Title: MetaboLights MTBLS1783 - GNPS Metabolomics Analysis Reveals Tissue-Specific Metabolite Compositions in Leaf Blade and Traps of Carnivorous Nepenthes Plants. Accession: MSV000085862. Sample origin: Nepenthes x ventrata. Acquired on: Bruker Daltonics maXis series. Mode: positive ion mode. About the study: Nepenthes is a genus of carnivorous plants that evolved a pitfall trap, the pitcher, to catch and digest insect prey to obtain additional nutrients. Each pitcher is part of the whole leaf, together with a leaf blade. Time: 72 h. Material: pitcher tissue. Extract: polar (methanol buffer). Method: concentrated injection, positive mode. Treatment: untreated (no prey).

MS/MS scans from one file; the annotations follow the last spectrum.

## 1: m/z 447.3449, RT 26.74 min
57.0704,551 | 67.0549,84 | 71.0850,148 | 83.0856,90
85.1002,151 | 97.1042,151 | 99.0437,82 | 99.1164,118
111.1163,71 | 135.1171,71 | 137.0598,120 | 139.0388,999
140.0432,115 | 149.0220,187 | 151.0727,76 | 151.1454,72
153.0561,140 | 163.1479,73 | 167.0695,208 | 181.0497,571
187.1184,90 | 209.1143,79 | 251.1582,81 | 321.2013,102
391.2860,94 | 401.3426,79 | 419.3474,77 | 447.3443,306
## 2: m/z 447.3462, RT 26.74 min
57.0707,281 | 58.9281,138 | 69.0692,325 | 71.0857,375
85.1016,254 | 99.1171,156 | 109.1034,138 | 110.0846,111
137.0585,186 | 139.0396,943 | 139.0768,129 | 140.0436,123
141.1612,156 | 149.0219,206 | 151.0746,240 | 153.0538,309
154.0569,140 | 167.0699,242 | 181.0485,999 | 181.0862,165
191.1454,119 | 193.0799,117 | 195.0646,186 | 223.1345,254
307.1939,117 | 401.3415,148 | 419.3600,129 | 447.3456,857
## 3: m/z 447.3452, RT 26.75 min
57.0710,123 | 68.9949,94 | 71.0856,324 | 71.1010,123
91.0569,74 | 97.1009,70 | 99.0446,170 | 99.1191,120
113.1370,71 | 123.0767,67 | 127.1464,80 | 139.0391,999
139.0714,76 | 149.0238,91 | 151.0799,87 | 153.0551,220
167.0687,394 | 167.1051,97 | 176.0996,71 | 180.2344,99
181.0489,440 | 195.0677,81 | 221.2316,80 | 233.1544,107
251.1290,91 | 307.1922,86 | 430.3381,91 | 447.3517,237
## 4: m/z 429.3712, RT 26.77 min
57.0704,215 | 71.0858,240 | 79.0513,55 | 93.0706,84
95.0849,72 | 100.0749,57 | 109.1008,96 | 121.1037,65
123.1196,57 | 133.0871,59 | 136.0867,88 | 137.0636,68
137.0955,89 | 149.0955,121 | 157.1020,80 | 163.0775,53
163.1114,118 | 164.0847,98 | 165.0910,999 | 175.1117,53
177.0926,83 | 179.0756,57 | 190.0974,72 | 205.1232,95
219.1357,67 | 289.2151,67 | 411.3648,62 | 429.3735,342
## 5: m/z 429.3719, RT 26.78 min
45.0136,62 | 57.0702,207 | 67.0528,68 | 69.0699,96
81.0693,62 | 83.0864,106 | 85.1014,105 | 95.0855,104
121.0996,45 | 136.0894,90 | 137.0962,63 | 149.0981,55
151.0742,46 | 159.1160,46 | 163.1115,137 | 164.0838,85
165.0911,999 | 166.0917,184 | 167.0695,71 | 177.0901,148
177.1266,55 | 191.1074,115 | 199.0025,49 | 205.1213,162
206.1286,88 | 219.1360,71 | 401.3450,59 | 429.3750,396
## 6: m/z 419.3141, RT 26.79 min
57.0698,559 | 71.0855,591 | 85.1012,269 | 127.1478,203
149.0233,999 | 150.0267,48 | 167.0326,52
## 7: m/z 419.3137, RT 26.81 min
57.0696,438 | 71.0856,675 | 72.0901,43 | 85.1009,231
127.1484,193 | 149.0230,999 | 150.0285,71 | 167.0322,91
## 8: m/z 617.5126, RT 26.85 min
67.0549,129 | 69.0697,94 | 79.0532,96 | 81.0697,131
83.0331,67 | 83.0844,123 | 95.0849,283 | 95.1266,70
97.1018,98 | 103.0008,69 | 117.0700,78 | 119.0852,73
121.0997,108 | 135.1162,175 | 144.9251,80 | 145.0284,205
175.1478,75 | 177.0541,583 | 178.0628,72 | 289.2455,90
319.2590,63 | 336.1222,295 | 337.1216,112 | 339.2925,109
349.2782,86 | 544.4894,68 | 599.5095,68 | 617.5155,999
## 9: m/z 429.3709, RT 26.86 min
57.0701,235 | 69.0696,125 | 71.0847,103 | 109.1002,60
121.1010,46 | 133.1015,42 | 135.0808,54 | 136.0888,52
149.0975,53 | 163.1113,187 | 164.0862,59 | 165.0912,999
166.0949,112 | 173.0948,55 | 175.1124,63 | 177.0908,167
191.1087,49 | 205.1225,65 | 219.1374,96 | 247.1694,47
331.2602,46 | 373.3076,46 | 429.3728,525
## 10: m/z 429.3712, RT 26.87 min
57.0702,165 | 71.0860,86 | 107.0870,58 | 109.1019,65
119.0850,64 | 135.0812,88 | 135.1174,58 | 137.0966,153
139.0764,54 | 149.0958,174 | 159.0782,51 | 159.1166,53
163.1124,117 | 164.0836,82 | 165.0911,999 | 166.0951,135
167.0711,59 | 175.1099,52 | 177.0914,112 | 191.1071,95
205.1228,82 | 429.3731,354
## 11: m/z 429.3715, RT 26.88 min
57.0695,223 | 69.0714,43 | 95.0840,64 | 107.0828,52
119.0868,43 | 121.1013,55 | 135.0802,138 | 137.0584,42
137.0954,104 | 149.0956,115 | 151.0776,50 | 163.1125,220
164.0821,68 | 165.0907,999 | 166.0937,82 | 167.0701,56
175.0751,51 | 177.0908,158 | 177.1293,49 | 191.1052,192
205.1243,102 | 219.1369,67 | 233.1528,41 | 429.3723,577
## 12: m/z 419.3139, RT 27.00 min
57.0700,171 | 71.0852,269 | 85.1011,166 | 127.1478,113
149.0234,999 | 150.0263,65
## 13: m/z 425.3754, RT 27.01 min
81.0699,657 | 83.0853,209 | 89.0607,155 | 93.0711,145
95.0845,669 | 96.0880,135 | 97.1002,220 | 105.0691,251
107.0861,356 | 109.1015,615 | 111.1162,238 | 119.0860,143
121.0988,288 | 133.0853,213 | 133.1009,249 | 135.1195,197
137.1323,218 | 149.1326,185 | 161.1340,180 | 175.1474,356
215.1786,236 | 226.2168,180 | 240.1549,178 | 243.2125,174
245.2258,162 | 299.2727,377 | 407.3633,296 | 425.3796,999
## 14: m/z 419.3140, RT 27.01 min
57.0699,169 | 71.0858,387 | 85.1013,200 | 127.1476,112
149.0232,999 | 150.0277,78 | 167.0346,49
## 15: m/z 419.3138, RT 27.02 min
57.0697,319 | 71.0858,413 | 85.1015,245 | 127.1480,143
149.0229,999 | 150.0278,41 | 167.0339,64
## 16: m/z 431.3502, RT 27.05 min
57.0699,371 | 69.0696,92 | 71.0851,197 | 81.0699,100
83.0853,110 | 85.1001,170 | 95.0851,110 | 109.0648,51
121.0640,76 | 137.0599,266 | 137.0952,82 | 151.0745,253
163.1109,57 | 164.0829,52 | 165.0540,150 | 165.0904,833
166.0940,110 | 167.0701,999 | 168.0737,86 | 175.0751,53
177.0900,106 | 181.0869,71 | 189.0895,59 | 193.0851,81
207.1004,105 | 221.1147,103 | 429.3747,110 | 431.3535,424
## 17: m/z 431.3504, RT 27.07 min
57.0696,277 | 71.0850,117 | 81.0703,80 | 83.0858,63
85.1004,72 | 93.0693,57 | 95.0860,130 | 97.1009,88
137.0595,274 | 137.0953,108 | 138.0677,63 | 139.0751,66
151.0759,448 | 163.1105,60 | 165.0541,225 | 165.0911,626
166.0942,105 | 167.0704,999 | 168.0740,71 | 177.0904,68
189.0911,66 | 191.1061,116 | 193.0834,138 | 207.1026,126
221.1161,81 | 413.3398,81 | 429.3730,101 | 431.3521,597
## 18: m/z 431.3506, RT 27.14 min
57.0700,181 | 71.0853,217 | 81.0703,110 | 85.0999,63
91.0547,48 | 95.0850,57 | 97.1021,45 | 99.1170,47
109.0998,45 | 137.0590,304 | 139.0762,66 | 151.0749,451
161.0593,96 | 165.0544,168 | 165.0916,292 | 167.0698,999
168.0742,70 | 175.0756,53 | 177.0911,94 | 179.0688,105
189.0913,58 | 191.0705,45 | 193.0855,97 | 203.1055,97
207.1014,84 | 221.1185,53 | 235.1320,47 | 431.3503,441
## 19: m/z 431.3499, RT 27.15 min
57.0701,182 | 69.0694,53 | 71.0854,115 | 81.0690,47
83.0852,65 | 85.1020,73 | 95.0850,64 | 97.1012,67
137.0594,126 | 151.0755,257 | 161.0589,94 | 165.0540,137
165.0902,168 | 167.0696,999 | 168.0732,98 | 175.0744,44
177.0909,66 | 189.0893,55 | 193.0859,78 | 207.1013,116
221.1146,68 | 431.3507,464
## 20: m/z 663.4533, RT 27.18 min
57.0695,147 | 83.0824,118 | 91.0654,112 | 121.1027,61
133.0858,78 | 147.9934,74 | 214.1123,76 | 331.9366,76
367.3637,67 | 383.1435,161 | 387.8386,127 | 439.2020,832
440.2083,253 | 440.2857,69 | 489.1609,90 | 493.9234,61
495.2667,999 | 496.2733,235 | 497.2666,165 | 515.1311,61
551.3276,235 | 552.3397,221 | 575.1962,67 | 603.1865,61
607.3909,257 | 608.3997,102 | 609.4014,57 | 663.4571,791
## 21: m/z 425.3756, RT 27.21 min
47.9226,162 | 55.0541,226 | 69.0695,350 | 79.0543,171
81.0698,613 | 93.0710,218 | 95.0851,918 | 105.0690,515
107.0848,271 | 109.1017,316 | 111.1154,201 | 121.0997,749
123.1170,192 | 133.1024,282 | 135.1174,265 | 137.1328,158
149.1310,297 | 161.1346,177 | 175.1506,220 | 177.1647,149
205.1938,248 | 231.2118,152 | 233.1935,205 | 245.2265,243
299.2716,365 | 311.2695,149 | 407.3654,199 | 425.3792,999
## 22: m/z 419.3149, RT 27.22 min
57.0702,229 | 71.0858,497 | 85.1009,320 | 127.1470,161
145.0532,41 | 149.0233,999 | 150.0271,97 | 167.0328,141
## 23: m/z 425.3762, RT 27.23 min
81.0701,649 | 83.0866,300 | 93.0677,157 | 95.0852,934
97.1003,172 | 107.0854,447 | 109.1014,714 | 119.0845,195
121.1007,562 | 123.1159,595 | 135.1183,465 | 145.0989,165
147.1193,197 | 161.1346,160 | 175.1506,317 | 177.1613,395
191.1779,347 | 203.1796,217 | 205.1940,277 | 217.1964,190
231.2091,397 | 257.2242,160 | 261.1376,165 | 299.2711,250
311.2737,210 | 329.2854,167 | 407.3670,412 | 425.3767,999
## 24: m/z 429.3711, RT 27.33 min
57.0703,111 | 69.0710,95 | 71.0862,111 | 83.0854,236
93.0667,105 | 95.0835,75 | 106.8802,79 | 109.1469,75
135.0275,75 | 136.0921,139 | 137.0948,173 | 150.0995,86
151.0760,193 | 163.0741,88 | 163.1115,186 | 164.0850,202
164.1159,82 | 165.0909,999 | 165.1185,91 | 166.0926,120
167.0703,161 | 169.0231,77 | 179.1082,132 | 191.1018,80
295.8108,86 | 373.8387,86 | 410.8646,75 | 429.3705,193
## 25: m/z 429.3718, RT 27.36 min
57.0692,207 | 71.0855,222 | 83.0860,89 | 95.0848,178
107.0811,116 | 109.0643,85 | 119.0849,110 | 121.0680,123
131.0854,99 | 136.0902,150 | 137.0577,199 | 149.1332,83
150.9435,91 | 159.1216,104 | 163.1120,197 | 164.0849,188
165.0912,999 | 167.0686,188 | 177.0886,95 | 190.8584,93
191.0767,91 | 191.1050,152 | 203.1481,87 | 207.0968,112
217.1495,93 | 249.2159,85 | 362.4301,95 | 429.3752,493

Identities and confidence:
1 (447.3449): Composition C28H47O4+; not identified further.
Fragment ions: 447.3443 C28H47O4+ precursor; 401.3426 C27H45O2+ loss of CH2O2; 181.0497 C9H9O4+; 167.0695 C9H11O3+; 163.1479 C12H19+; 149.0220 C8H5O3+; 139.0388 C7H7O3+; 137.0598 C8H9O2+; 135.1171 C10H15+; 111.1163 C8H15+; 99.1164 C7H15+; 99.0437 C5H7O2+; 85.1002 C6H13+; 83.0856 C6H11+; 71.0850 C5H11+; 67.0549 C5H7+; 57.0704 C4H9+
2 (447.3462): Tentative composition C28H47O4+.
Fragment ions: 447.3456 C28H47O4+ precursor; 401.3415 C27H45O2+ loss of CH2O2; 195.0646 C10H11O4+; 181.0862 C10H13O3+; 181.0485 C9H9O4+; 167.0699 C9H11O3+; 153.0538 C8H9O3+; 151.0746 C9H11O2+; 139.0396 C7H7O3+; 137.0585 C8H9O2+; 99.1171 C7H15+; 85.1016 C6H13+; 71.0857 C5H11+; 69.0692 C5H9+; 57.0707 C4H9+
3 (447.3452): Composition C28H47O4+; not identified further. (p = 0.97).
Fragment ions: 233.1544 C15H21O2+; 181.0489 C9H9O4+; 153.0551 C8H9O3+; 149.0238 C8H5O3+; 139.0391 C7H7O3+; 99.0446 C5H7O2+; 97.1009 C7H13+; 71.0856 C5H11+
Candidates for C28H46O4 [M+H]+, with the chance of each: 0.06 2,5-bis(3,7-dimethyloctoxy)terephthalaldehyde, CC(C)CCCC(C)CCOc1cc(C=O)c(OCCC(C)CCCC(C)C)cc1C=O; 0.06 bis(2-propylheptyl) benzene-1,4-dicarboxylate, CCCCCC(CCC)COC(=O)c1ccc(C(=O)OCC(CCC)CCCCC)cc1; 0.88 something else
4 (429.3712): Composition C29H49O2+; not identified further.
Fragment ions: 429.3735 C29H49O2+ precursor; 289.2151 C19H29O2+; 175.1117 C12H15O+; 165.0910 C10H13O2+; 163.1114 C11H15O+; 149.0955 C10H13O+; 137.0955 C9H13O+; 109.1008 C8H13+; 95.0849 C7H11+; 93.0706 C7H9+; 71.0858 C5H11+; 57.0704 C4H9+
5 (429.3719): Composition C29H49O2+; not identified further. (p = 0.96).
Fragment ions: 429.3750 C29H49O2+ precursor; 205.1213 C13H17O2+; 177.1266 C12H17O+; 177.0901 C11H13O2+; 165.0911 C10H13O2+; 163.1115 C11H15O+; 159.1160 C12H15+; 151.0742 C9H11O2+; 137.0962 C9H13O+; 95.0855 C7H11+; 85.1014 C6H13+; 81.0693 C6H9+; 69.0699 C5H9+; 57.0702 C4H9+
6 (419.3141): Putatively Diisononyl phthalate (C26H42O4, [M+H]+): CC(C)CCCCCCOC(=O)c1ccccc1C(=O)OCCCCCCC(C)C Stereochemistry is not determined.
Fragment ions: 149.0233 C8H5O3+; 85.1012 C6H13+; 71.0855 C5H11+; 57.0698 C4H9+
7 (419.3137): [M+H]+, C26H42O4, CC(C)CCCCCCOC(=O)c1ccccc1C(=O)OCCCCCCC(C)C, Diisononyl phthalate [level 2] No standard was run, so an isomer is possible. Belongs to Benzene and substituted derivatives.
Fragment ions: 149.0230 C8H5O3+; 85.1009 C6H13+; 71.0856 C5H11+; 57.0696 C4H9+
8 (617.5126): Composition C39H69O5+; not identified further.
Fragment ions: 617.5155 C39H69O5+ precursor; 178.0628 C10H10O3+•; 177.0541 C10H9O3+; 175.1478 C13H19+; 145.0284 C9H5O2+; 135.1162 C10H15+; 119.0852 C9H11+; 117.0700 C9H9+; 97.1018 C7H13+; 95.0849 C7H11+; 81.0697 C6H9+; 79.0532 C6H7+; 69.0697 C5H9+; 67.0549 C5H7+
9 (429.3709): Composition C29H49O2+; not identified further. Class: Prenol lipids. (p = 0.99).
Fragment ions: 429.3728 C29H49O2+ precursor; 373.3076 C25H41O2+ loss of C4H8; 247.1694 C16H23O2+; 219.1374 C14H19O2+; 205.1225 C13H17O2+; 177.0908 C11H13O2+; 175.1124 C12H15O+; 173.0948 C12H13O+; 165.0912 C10H13O2+; 163.1113 C11H15O+; 135.0808 C9H11O+; 133.1015 C10H13+; 121.1010 C9H13+; 109.1002 C8H13+; 71.0847 C5H11+; 69.0696 C5H9+; 57.0701 C4H9+
Candidates, with the chance of each: 0.12 Cc1c(C)c2c(c(C)c1O)C=CC(C)(CCCC(C)CCCC(C)CCCC(C)C)O2 as [M+H]+; 0.09 Tocopherylquinone, CC1=C(C)C(=O)C(CCC(C)(O)CCCC(C)CCCC(C)CCCC(C)C)=C(C)C1=O as [M+H-H2O]+; 0.04 Cc1c(C)c2c(c(C)c1O)CCC(C)(CCCC(C)CCCC(C)CCCC(C)(C)O)O2 as [M+H-H2O]+; 0.03 13-hydroxy-alpha-tocopherol, Cc1c(C)c2c(c(C)c1O)CCC(C)(CCCC(C)CCCC(C)CCCC(C)CO)O2 as [M+H-H2O]+; 0.72 something else
10 (429.3712): Composition C29H49O2+; not identified further.
Fragment ions: 429.3731 C29H49O2+ precursor; 205.1228 C13H17O2+; 191.1071 C12H15O2+; 177.0914 C11H13O2+; 165.0911 C10H13O2+; 163.1124 C11H15O+; 159.1166 C12H15+; 149.0958 C10H13O+; 137.0966 C9H13O+; 135.1174 C10H15+; 119.0850 C9H11+; 109.1019 C8H13+; 71.0860 C5H11+; 57.0702 C4H9+
11 (429.3715): Composition C29H49O2+; not identified further. Class: Prenol lipids. (p = 0.99).
Fragment ions: 429.3723 C29H49O2+ precursor; 233.1528 C15H21O2+; 219.1369 C14H19O2+; 191.1052 C12H15O2+; 177.0908 C11H13O2+; 175.0751 C11H11O2+; 165.0907 C10H13O2+; 149.0956 C10H13O+; 137.0954 C9H13O+; 135.0802 C9H11O+; 121.1013 C9H13+; 57.0695 C4H9+
Candidates, with the chance of each: 0.12 Cc1c(C)c2c(c(C)c1O)C=CC(C)(CCCC(C)CCCC(C)CCCC(C)C)O2 as [M+H]+; 0.09 Tocopherylquinone, CC1=C(C)C(=O)C(CCC(C)(O)CCCC(C)CCCC(C)CCCC(C)C)=C(C)C1=O as [M+H-H2O]+; 0.04 Cc1c(C)c2c(c(C)c1O)CCC(C)(CCCC(C)CCCC(C)CCCC(C)(C)O)O2 as [M+H-H2O]+; 0.03 13-hydroxy-alpha-tocopherol, Cc1c(C)c2c(c(C)c1O)CCC(C)(CCCC(C)CCCC(C)CCCC(C)CO)O2 as [M+H-H2O]+; 0.72 something else
12 (419.3139): C26H42O4, seen as [M+H]+. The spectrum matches Diisononyl phthalate, CC(C)CCCCCCOC(=O)c1ccccc1C(=O)OCCCCCCC(C)C (MSI level 2). Ambiguous: Maxacalcitol (C=C1C(=CC=C2CCCC3(C)C2CCC3C(C)OCCC(C)(C)O)CC(O)CC1O) fits too.
Fragment ions: 149.0234 C8H5O3+; 85.1011 C6H13+; 71.0852 C5H11+; 57.0700 C4H9+
13 (425.3754): Composition C30H49O+; not identified further. (p = 0.96).
Fragment ions: 425.3796 C30H49O+ precursor; 299.2727 C22H35+; 245.2258 C18H29+; 215.1786 C16H23+; 175.1474 C13H19+; 149.1326 C11H17+; 137.1323 C10H17+; 133.1009 C10H13+; 119.0860 C9H11+; 111.1162 C8H15+; 109.1015 C8H13+; 107.0861 C8H11+; 105.0691 C8H9+; 97.1002 C7H13+; 95.0845 C7H11+; 83.0853 C6H11+; 81.0699 C6H9+
14 (419.3140): C26H43O4+ fits the precursor and fragments; [M+H]+ of C26H42O4. Structure not assigned.
Fragment ions: 149.0232 C8H5O3+; 127.1476 C9H19+; 85.1013 C6H13+; 71.0858 C5H11+; 57.0699 C4H9+
15 (419.3138): [M+H]+ of Diisononyl phthalate (C26H42O4); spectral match. CC(C)CCCCCCOC(=O)c1ccccc1C(=O)OCCCCCCC(C)C A positional isomer or stereoisomer could give the same spectrum.
Fragment ions: 149.0229 C8H5O3+; 85.1015 C6H13+; 71.0858 C5H11+; 57.0697 C4H9+
16 (431.3502): Tentative composition C28H47O3+.
Fragment ions: 431.3535 C28H47O3+ precursor; 207.1004 C12H15O3+; 193.0851 C11H13O3+; 177.0900 C11H13O2+; 175.0751 C11H11O2+; 167.0701 C9H11O3+; 165.0904 C10H13O2+; 165.0540 C9H9O3+; 163.1109 C11H15O+; 151.0745 C9H11O2+; 137.0952 C9H13O+; 137.0599 C8H9O2+; 121.0640 C8H9O+; 109.0648 C7H9O+; 95.0851 C7H11+; 85.1001 C6H13+; 83.0853 C6H11+; 81.0699 C6H9+; 71.0851 C5H11+; 69.0696 C5H9+; 57.0699 C4H9+
17 (431.3504): Tentative composition C28H47O3+. (p = 0.78).
Fragment ions: 431.3521 C28H47O3+ precursor; 413.3398 C28H45O2+ loss of H2O; 221.1161 C13H17O3+; 191.1061 C12H15O2+; 189.0911 C12H13O2+; 177.0904 C11H13O2+; 167.0704 C9H11O3+; 165.0911 C10H13O2+; 165.0541 C9H9O3+; 163.1105 C11H15O+; 151.0759 C9H11O2+; 139.0751 C8H11O2+; 137.0953 C9H13O+; 137.0595 C8H9O2+; 97.1009 C7H13+; 95.0860 C7H11+; 93.0693 C7H9+; 85.1004 C6H13+; 83.0858 C6H11+; 81.0703 C6H9+; 71.0850 C5H11+; 57.0696 C4H9+
18 (431.3506): Tentative composition C28H47O3+.
Fragment ions: 431.3503 C28H47O3+ precursor; 235.1320 C14H19O3+; 207.1014 C12H15O3+; 203.1055 C13H15O2+; 193.0855 C11H13O3+; 191.0705 C11H11O3+; 189.0913 C12H13O2+; 177.0911 C11H13O2+; 175.0756 C11H11O2+; 167.0698 C9H11O3+; 165.0916 C10H13O2+; 165.0544 C9H9O3+; 161.0593 C10H9O2+; 151.0749 C9H11O2+; 137.0590 C8H9O2+; 99.1170 C7H15+; 95.0850 C7H11+; 91.0547 C7H7+; 81.0703 C6H9+; 71.0853 C5H11+; 57.0700 C4H9+
19 (431.3499): Composition C28H47O3+; not identified further. (p = 0.99).
Fragment ions: 431.3507 C28H47O3+ precursor; 207.1013 C12H15O3+; 193.0859 C11H13O3+; 177.0909 C11H13O2+; 175.0744 C11H11O2+; 167.0696 C9H11O3+; 165.0902 C10H13O2+; 165.0540 C9H9O3+; 161.0589 C10H9O2+; 151.0755 C9H11O2+; 137.0594 C8H9O2+; 97.1012 C7H13+; 95.0850 C7H11+; 83.0852 C6H11+; 81.0690 C6H9+; 71.0854 C5H11+; 69.0694 C5H9+; 57.0701 C4H9+
20 (663.4533): Formula C42H63O4P, ion [M+H]+. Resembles Tris(2,4-di-tert-butylphenyl)phosphate (CC(C)(C)c1cc(C(C)(C)C)ccc1OP(=O)(Oc1ccc(C(C)(C)C)cc1C(C)(C)C)Oc1ccc(C(C)(C)C)cc1C(C)(C)C) but not peak for peak; possibly an isomer. Belongs to Organic acids and derivatives > Organic phosphoric acids and derivatives.
Fragment ions: 663.4571 C42H64O4P+ precursor; 608.3997 C38H57O4P+•; 607.3909 C38H56O4P+ loss of C4H8; 551.3276 C34H48O4P+; 496.2733 C30H41O4P+•; 495.2667 C30H40O4P+; 439.2020 C26H32O4P+
21 (425.3756): Composition C30H49O+; not identified further. Class: Prenol lipids.
Fragment ions: 425.3792 C30H49O+ precursor; 407.3654 C30H47+ loss of H2O; 299.2716 C22H35+; 245.2265 C18H29+; 205.1938 C15H25+; 137.1328 C10H17+; 135.1174 C10H15+; 123.1170 C9H15+; 109.1017 C8H13+; 107.0848 C8H11+; 105.0690 C8H9+; 95.0851 C7H11+; 81.0698 C6H9+; 79.0543 C6H7+; 69.0695 C5H9+; 55.0541 C4H7+
22 (419.3149): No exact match. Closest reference: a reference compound, CC(CC(=O)OCC=CCO)C1CCC2C3CCC4CC(O)CCC4(C)C3CCC12C ([M+H]+ 433.3312), shifted by -14.0157 (-CH2). Ion C26H43O4+, neutral C26H42O4. The scaffold is a hypothesis.
Fragment ions: 167.0328 C8H7O4+; 149.0233 C8H5O3+; 127.1470 C9H19+; 85.1009 C6H13+; 71.0858 C5H11+; 57.0702 C4H9+
23 (425.3762): Composition C30H49O+; not identified further.
Fragment ions: 425.3767 C30H49O+ precursor; 407.3670 C30H47+ loss of H2O; 311.2737 C23H35+; 299.2711 C22H35+; 231.2091 C17H27+; 205.1940 C15H25+; 203.1796 C15H23+; 123.1159 C9H15+; 121.1007 C9H13+; 119.0845 C9H11+; 109.1014 C8H13+; 107.0854 C8H11+; 97.1003 C7H13+; 95.0852 C7H11+; 81.0701 C6H9+
Candidates, with the chance of each: 0.13 Betulin, C=C(C)C1CCC2(CO)CCC3(C)C(CCC4C5(C)CCC(O)C(C)(C)C5CCC43C)C12 as [M+H-H2O]+; 0.04 Lupenone, C=C(C)C1CCC2(C)CCC3(C)C(CCC4C5(C)CCC(=O)C(C)(C)C5CCC43C)C12 as [M+H]+; 0.83 something else
24 (429.3711): Composition C29H49O2+; not identified further.
Fragment ions: 429.3705 C29H49O2+ precursor; 165.0909 C10H13O2+; 163.1115 C11H15O+; 163.0741 C10H11O2+; 151.0760 C9H11O2+; 137.0948 C9H13O+; 83.0854 C6H11+; 71.0862 C5H11+; 57.0703 C4H9+
25 (429.3718): Composition C29H49O2+; not identified further. (p = 0.95).
Fragment ions: 429.3752 C29H49O2+ precursor; 165.0912 C10H13O2+; 163.1120 C11H15O+; 149.1332 C11H17+; 131.0854 C10H11+; 119.0849 C9H11+; 109.0643 C7H9O+; 95.0848 C7H11+; 83.0860 C6H11+; 71.0855 C5H11+; 57.0692 C4H9+
